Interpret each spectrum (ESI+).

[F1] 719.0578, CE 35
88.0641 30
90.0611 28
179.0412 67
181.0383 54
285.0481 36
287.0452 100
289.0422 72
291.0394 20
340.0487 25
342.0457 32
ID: No annotation. Elutes at 124 s.

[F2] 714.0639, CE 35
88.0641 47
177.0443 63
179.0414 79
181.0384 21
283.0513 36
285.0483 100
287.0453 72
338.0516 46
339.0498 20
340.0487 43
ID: No confident match or formula. Elutes at 124 s.

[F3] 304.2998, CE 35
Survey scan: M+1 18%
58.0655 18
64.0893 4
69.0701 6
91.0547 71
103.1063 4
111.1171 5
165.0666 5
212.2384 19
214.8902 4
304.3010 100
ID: Fragments: 212.2384 C14H30N+, 91.0547 C7H7+, 69.0701 C5H9+, 58.0655 C3H8N+. Benzododecinium, CCCCCCCCCCCC[N+](C)(C)Cc1ccccc1 or a close isomer (C21H38N, [M]+). Class: Benzene and substituted derivatives. Confidence 0.94. Elutes at 124 s.
Structure candidates for C21H38N [M]+, most likely first: Benzododecinium, CCCCCCCCCCCC[N+](C)(C)Cc1ccccc1: 94% | other: 6%

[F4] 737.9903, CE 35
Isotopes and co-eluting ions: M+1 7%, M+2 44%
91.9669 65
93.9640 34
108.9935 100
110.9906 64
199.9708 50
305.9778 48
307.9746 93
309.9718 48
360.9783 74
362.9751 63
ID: No annotation. Elutes at 124 s.

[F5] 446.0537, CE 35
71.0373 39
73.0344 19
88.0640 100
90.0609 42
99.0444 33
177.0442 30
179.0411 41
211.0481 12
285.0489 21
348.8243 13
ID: No annotation. Elutes at 125 s.

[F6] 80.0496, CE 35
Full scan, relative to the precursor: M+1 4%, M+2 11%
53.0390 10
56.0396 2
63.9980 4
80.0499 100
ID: Ion formula C5H6N+; adduct and structure open. Possibly formed in the source. Confidence 0.99. Elutes at 125 s.

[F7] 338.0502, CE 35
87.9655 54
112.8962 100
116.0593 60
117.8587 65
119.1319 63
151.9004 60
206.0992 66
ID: No annotation. Elutes at 125 s.

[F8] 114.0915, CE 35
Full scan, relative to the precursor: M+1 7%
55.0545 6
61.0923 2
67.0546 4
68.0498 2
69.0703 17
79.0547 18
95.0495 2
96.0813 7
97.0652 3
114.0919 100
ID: Assigned ions: 96.0813 C6H10N+, 79.0547 C6H7+, 69.0703 C5H9+, 55.0545 C4H7+. Ion formula C6H12NO+; adduct and structure open. Confidence 1.00. Elutes at 125 s.

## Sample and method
Organism or sample type: Vibrio cholerae
Mass spectrometer: Thermo Fusion Orbitrap
Sample: material: bacterial cells; strain: N16961 background; method: hilic pos; sample source: Bacterial origin; factor: mutanat
Project: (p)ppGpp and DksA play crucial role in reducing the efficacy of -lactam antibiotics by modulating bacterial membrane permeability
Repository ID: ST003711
